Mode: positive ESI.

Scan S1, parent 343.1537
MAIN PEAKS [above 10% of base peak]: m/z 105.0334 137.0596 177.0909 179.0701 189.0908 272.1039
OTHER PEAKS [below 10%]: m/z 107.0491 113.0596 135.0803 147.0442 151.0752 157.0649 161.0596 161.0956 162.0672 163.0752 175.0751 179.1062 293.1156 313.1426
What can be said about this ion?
Composition C20H23O5+; not identified further. Confidence 0.98. It comes off at 3.4 min.
Peak assignments: 272.1039: C16H16O4+•; 189.0908: C12H13O2+; 179.1062: C11H15O2+; 179.0701: C10H11O3+; 177.0909: C11H13O2+; 163.0752: C10H11O2+; 137.0596: C8H9O2+; 135.0803: C9H11O+; 113.0596: C6H9O2+; 105.0334: C7H5O+

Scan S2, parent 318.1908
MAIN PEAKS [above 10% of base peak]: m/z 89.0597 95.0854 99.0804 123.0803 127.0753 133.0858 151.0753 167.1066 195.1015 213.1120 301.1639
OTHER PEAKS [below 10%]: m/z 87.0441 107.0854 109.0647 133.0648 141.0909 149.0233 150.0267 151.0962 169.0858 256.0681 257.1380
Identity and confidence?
C15H28NO6+; most likely C15H24O6 as [M+NH4]+. No structure assigned. Confidence 0.79. It comes off at 3.7 min.
Peak assignments: 301.1639: C15H25O6+ (loss of NH3); 257.1380: C13H21O5+ (loss of C2H7NO); 213.1120: C11H17O4+; 169.0858: C9H13O3+; 167.1066: C10H15O2+; 151.0753: C9H11O2+; 149.0233: C8H5O3+; 141.0909: C8H13O2+; 133.0858: C6H13O3+; 133.0648: C9H9O+; 127.0753: C7H11O2+; 123.0803: C8H11O+; 99.0804: C6H11O+; 95.0854: C7H11+; 89.0597: C4H9O2+; 87.0441: C4H7O2+

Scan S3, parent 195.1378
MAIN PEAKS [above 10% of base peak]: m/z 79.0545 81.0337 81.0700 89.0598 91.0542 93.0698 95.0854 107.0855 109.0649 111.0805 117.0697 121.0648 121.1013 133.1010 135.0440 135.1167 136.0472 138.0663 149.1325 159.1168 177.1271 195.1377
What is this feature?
Composition C12H19O2+; not identified further. Confidence 1.00. It comes off at 3.7 min.
Peak assignments: 195.1377: C12H19O2+ precursor; 177.1271: C12H17O+ (loss of H2O); 159.1168: C12H15+ (loss of 2 H2O); 149.1325: C11H17+ (loss of CH2O2); 135.1167: C10H15+ (loss of C2H4O2); 133.1010: C10H13+ (loss of C2H6O2); 121.1013: C9H13+ (loss of C3H6O2); 121.0648: C8H9O+ (loss of C4H10O); 117.0697: C9H9+ (loss of C3H10O2); 111.0805: C7H11O+ (loss of C5H8O); 109.0649: C7H9O+ (loss of C5H10O); 107.0855: C8H11+ (loss of C4H8O2); 95.0854: C7H11+; 93.0698: C7H9+; 91.0542: C7H7+; 81.0700: C6H9+; 81.0337: C5H5O+; 79.0545: C6H7+

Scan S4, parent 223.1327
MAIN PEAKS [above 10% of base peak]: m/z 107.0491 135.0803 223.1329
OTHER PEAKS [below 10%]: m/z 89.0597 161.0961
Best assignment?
Composition C13H19O3+; not identified further. Confidence 1.00. It comes off at 3.7 min.
Peak assignments: 223.1329: C13H19O3+ precursor; 135.0803: C9H11O+ (loss of C4H8O2); 107.0491: C7H7O+

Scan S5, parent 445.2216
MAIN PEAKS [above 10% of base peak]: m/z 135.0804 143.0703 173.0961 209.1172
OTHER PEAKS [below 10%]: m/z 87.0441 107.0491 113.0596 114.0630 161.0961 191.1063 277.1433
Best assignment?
C25H33O7+; most likely C25H32O7 as [M+H]+. No structure assigned. Class: Benzene and substituted derivatives. Confidence 0.98. It comes off at 4.1 min.
Candidates for C25H32O7 [M+H]+, with the chance of each: C=C(C)C(=O)OCC(O)COc1ccc(C(C)(C)c2ccc(OCC(O)CO)cc2)cc1 (in silico): 19%; CC=CC(=O)OCC(O)COc1ccc(C(C)(C)c2ccc(OCC(O)CO)cc2)cc1 (in silico): 3%; something else: 78%
Peak assignments: 277.1433: C16H21O4+; 209.1172: C12H17O3+; 191.1063: C12H15O2+; 173.0961: C12H13O+; 143.0703: C7H11O3+; 135.0804: C9H11O+; 113.0596: C6H9O2+; 107.0491: C7H7O+; 87.0441: C4H7O2+

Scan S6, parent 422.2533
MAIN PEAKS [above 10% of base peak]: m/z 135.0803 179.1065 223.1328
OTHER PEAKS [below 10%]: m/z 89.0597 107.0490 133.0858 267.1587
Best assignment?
Composition C23H36NO6+; not identified further. Class: Benzene and substituted derivatives. Confidence 1.00. It comes off at 3.8 min.
Peak assignments: 267.1587: C15H23O4+; 223.1328: C13H19O3+; 179.1065: C11H15O2+; 135.0803: C9H11O+

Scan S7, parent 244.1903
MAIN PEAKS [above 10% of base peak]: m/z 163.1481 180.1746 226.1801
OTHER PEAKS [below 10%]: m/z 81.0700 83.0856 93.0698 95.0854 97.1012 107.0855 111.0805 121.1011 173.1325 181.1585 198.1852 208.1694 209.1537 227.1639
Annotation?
C13H26NO3+; most likely C13H25NO3 as [M+H]+. No structure assigned. Class: Fatty Acyls. Confidence 0.98. It comes off at 3.4 min.
Candidates for C13H25NO3 [M+H]+, with the chance of each: 13-amino-13-oxotridecanoic acid, NC(=O)CCCCCCCCCCCC(=O)O (in silico): 21%; something else: 79%
Peak assignments: 226.1801: C13H24NO2+ (loss of H2O); 209.1537: C13H21O2+ (loss of H2O + NH3); 208.1694: C13H22NO+ (loss of 2 H2O); 198.1852: C12H24NO+ (loss of CH2O2); 181.1585: C12H21O+ (loss of CH5NO2); 180.1746: C12H22N+ (loss of CH2O2 + H2O); 173.1325: C13H17+ (loss of H9NO3); 163.1481: C12H19+ (loss of CH7NO3); 121.1011: C9H13+; 107.0855: C8H11+; 95.0854: C7H11+; 83.0856: C6H11+; 81.0700: C6H9+

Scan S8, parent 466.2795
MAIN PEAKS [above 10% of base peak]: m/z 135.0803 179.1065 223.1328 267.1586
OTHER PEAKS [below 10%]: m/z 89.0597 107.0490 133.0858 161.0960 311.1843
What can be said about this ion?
Composition C25H40NO7+; not identified further. Class: Benzene and substituted derivatives. Confidence 1.00. It comes off at 3.9 min.
Peak assignments: 267.1586: C15H23O4+; 223.1328: C13H19O3+; 179.1065: C11H15O2+; 161.0960: C11H13O+; 135.0803: C9H11O+

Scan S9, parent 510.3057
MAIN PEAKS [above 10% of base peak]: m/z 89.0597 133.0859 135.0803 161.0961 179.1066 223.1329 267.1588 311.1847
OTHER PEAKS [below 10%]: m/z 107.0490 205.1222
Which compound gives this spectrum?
Composition C27H44NO8+; not identified further. Class: Benzene and substituted derivatives. Confidence 0.98. It comes off at 3.9 min.
Peak assignments: 311.1847: C17H27O5+; 267.1588: C15H23O4+; 223.1329: C13H19O3+; 179.1066: C11H15O2+; 161.0961: C11H13O+; 135.0803: C9H11O+

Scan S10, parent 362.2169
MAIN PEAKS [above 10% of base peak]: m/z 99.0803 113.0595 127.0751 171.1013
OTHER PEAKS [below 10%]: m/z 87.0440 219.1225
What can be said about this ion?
Composition C17H32NO7+; not identified further. Confidence 1.00. It comes off at 3.8 min.
Peak assignments: 219.1225: C10H19O5+; 171.1013: C9H15O3+; 127.0751: C7H11O2+; 113.0595: C6H9O2+; 99.0803: C6H11O+

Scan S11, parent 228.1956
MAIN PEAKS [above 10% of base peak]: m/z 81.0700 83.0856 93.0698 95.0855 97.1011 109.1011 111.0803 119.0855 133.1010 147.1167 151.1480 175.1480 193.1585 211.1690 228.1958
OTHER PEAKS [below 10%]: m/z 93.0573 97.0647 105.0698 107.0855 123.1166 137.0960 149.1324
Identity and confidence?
Composition C13H26NO2+; not identified further. Class: Fatty Acyls. Confidence 1.00. It comes off at 3.7 min.
Peak assignments: 228.1958: C13H26NO2+ precursor; 211.1690: C13H23O2+ (loss of NH3); 193.1585: C13H21O+ (loss of H2O + NH3); 175.1480: C13H19+ (loss of 2 H2O + NH3); 151.1480: C11H19+ (loss of C2H7NO2); 149.1324: C11H17+ (loss of C2H9NO2); 147.1167: C11H15+ (loss of C2H11NO2); 133.1010: C10H13+ (loss of C3H13NO2); 123.1166: C9H15+; 119.0855: C9H11+; 111.0803: C7H11O+; 109.1011: C8H13+; 107.0855: C8H11+; 105.0698: C8H9+; 97.1011: C7H13+; 97.0647: C6H9O+; 95.0855: C7H11+; 93.0698: C7H9+; 83.0856: C6H11+; 81.0700: C6H9+

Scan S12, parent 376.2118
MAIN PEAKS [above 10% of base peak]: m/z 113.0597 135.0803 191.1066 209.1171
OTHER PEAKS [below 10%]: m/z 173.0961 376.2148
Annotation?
Composition C21H30NO5+; not identified further. Class: Benzene and substituted derivatives. Confidence 1.00. It comes off at 3.8 min.
Peak assignments: 376.2148: C21H30NO5+ precursor; 209.1171: C12H17O3+; 191.1066: C12H15O2+; 173.0961: C12H13O+; 135.0803: C9H11O+; 113.0597: C6H9O2+

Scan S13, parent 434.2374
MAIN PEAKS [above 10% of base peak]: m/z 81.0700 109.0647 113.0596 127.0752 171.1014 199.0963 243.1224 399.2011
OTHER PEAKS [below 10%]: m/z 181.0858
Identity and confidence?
C20H36NO9+; most likely C20H32O9 as [M+NH4]+. No structure assigned. Class: Carboxylic acids and derivatives. Confidence 0.93. It comes off at 3.8 min.
Peak assignments: 399.2011: C20H31O8+ (loss of H2O + NH3); 243.1224: C12H19O5+; 199.0963: C10H15O4+; 181.0858: C10H13O3+; 171.1014: C9H15O3+; 127.0752: C7H11O2+; 113.0596: C6H9O2+; 109.0647: C7H9O+; 81.0700: C6H9+

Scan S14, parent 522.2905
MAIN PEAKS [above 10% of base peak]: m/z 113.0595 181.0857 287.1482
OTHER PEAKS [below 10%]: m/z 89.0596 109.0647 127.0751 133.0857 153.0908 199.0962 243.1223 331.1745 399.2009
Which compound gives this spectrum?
C24H44NO11+; most likely C24H40O11 as [M+NH4]+. No structure assigned. Class: Carboxylic acids and derivatives. Confidence 0.87. It comes off at 3.9 min.
Peak assignments: 331.1745: C16H27O7+; 287.1482: C14H23O6+; 199.0962: C10H15O4+; 181.0857: C10H13O3+; 153.0908: C9H13O2+; 133.0857: C6H13O3+; 113.0595: C6H9O2+; 89.0596: C4H9O2+

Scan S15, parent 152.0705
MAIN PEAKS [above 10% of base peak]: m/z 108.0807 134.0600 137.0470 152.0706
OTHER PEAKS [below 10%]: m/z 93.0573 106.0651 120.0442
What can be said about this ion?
Composition C8H10NO2+; not identified further. Class: Benzene and substituted derivatives. May be an in-source fragment. Confidence 1.00. It comes off at 3.7 min.
Peak assignments: 152.0706: C8H10NO2+ precursor; 137.0470: C7H7NO2+•; 134.0600: C8H8NO+ (loss of H2O); 120.0442: C7H6NO+ (loss of CH4O); 108.0807: C7H10N+ (loss of CO2)

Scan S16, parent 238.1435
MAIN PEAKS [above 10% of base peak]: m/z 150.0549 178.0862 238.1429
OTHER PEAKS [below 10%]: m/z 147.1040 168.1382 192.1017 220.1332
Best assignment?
C13H20NO3+; most likely C13H19NO3 as [M+H]+. No structure assigned. Class: Benzene and substituted derivatives. Confidence 0.99. It comes off at 3.4 min.
Candidates for C13H19NO3 [M+H]+, with the chance of each: CCOC(=O)c1ccc(NCCC(C)O)cc1 (in silico): 25%; something else: 75%
Peak assignments: 238.1429: C13H20NO3+ precursor; 220.1332: C13H18NO2+ (loss of H2O); 192.1017: C11H14NO2+ (loss of C2H6O); 178.0862: C10H12NO2+ (loss of C3H8O); 168.1382: C10H18NO+ (loss of C3H2O2); 150.0549: C8H8NO2+ (loss of C5H12O)

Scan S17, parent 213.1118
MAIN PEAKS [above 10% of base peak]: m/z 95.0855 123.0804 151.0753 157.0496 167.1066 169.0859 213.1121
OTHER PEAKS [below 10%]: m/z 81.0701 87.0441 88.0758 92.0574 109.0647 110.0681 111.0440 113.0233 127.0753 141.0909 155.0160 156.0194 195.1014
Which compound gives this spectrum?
Composition C11H17O4+; not identified further. Confidence 1.00. It comes off at 3.6 min.
Peak assignments: 213.1121: C11H17O4+ precursor; 195.1014: C11H15O3+ (loss of H2O); 169.0859: C9H13O3+ (loss of C2H4O); 167.1066: C10H15O2+ (loss of CH2O2); 157.0496: C7H9O4+ (loss of C4H8); 151.0753: C9H11O2+ (loss of C2H6O2); 141.0909: C8H13O2+ (loss of C3H4O2); 123.0804: C8H11O+ (loss of C3H6O3); 111.0440: C6H7O2+; 109.0647: C7H9O+; 95.0855: C7H11+

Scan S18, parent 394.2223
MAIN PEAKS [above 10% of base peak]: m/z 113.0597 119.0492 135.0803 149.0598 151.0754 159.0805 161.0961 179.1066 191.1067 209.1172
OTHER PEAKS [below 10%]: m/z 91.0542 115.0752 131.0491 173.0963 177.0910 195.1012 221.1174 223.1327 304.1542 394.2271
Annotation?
C21H32NO6+; most likely C21H28O6 as [M+NH4]+. No structure assigned. Confidence 0.92. It comes off at 3.5 min.
Peak assignments: 304.1542: C17H22NO4+ (loss of C4H10O2); 223.1327: C13H19O3+; 209.1172: C12H17O3+; 191.1067: C12H15O2+; 179.1066: C11H15O2+; 177.0910: C11H13O2+; 173.0963: C12H13O+; 161.0961: C11H13O+; 159.0805: C11H11O+; 151.0754: C9H11O2+; 149.0598: C9H9O2+; 135.0803: C9H11O+; 131.0491: C9H7O+; 119.0492: C8H7O+; 115.0752: C6H11O2+; 113.0597: C6H9O2+

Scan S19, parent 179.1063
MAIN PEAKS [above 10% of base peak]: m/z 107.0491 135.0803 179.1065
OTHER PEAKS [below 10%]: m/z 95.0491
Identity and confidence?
Composition C11H15O2+; not identified further. Confidence 0.99. It comes off at 3.7 min.
Candidates for C11H14O2 [M+H]+, with the chance of each: 3-(4-hydroxyphenyl)-3-methylbutanal, CC(C)(CC=O)c1ccc(O)cc1: 21%; 2,4,4-trimethyl-1,3-benzodioxine, CC1Oc2ccccc2C(C)(C)O1: 3%; something else: 76%
Peak assignments: 179.1065: C11H15O2+ precursor; 135.0803: C9H11O+ (loss of C2H4O); 107.0491: C7H7O+ (loss of C4H8O)

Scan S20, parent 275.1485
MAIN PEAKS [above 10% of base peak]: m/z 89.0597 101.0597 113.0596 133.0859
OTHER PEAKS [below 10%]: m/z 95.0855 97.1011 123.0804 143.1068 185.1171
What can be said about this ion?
Composition C13H23O6+; not identified further. Confidence 0.94. It comes off at 3.6 min.
Peak assignments: 133.0859: C6H13O3+; 123.0804: C8H11O+; 113.0596: C6H9O2+; 101.0597: C5H9O2+; 89.0597: C4H9O2+

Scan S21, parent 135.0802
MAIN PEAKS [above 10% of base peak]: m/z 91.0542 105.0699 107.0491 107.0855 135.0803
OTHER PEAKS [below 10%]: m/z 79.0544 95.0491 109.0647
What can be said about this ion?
Composition C9H11O+; not identified further. Class: Benzene and substituted derivatives. Confidence 1.00. Possibly an in-source product of S19. It comes off at 3.7 min.
Peak assignments: 135.0803: C9H11O+ precursor; 109.0647: C7H9O+ (loss of C2H2); 107.0855: C8H11+ (loss of CO); 107.0491: C7H7O+ (loss of C2H4); 105.0699: C8H9+ (loss of CH2O); 91.0542: C7H7+ (loss of C2H4O)

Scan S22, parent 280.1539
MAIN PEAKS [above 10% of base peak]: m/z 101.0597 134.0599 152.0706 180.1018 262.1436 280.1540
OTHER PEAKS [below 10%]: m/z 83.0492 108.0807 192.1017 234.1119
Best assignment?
Composition C15H22NO4+; not identified further. Class: Benzene and substituted derivatives. Confidence 0.99. It comes off at 4.0 min.
Peak assignments: 280.1540: C15H22NO4+ precursor; 262.1436: C15H20NO3+ (loss of H2O); 234.1119: C13H16NO3+ (loss of C2H6O); 180.1018: C10H14NO2+; 152.0706: C8H10NO2+; 134.0599: C8H8NO+; 108.0807: C7H10N+; 101.0597: C5H9O2+

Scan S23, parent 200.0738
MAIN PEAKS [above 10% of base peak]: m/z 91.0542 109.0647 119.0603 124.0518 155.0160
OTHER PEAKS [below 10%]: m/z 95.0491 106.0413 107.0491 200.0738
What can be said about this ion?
Composition C9H14NO2S+; not identified further. Class: Benzene and substituted derivatives. Confidence 1.00. It comes off at 4.1 min.
Peak assignments: 200.0738: C9H14NO2S+ precursor; 155.0160: C7H7O2S+ (loss of C2H7N); 124.0518: C7H8O2+•; 109.0647: C7H9O+ (loss of C2H5NOS); 107.0491: C7H7O+ (loss of C2H7NOS); 91.0542: C7H7+

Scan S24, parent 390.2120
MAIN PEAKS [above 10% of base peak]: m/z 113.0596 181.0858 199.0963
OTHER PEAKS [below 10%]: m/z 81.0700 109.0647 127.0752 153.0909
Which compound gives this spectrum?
C18H32NO8+; most likely C18H28O8 as [M+NH4]+. No structure assigned. Class: Carboxylic acids and derivatives. Confidence 0.99. It comes off at 3.8 min.
Candidates for C18H28O8 [M+NH4]+, with the chance of each: C=C(C)C(=O)OCCOCCOCCOC(=O)C1CCCCC1C(=O)O (in silico): 8%; C=C(C)C(=O)OCCOCCOCCOC(=O)C1CCC(C(=O)O)CC1 (in silico): 8%; something else: 84%
Peak assignments: 199.0963: C10H15O4+; 181.0858: C10H13O3+; 113.0596: C6H9O2+

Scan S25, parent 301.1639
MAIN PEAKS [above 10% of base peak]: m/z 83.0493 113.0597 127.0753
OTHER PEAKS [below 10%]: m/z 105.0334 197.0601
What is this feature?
C15H25O6+; most likely C15H24O6 as [M+H]+. No structure assigned. Confidence 0.90. It comes off at 4.1 min.
Candidates for C15H24O6 [M+H]+, with the chance of each: C=C(C)C(=O)OCCOCCOCCOC(=O)C(C)=CC (in silico): 20%; something else: 80%
Peak assignments: 127.0753: C7H11O2+; 113.0597: C6H9O2+; 83.0493: C5H7O+

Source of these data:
Organism: Homo sapiens
Instrument: Q Exactive
Extract: methanol-water (1:1)
Clinical group: no disease reported
Material: tooth powder
Method: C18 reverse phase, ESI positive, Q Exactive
Data set: phase2 1000 teeth
MassIVE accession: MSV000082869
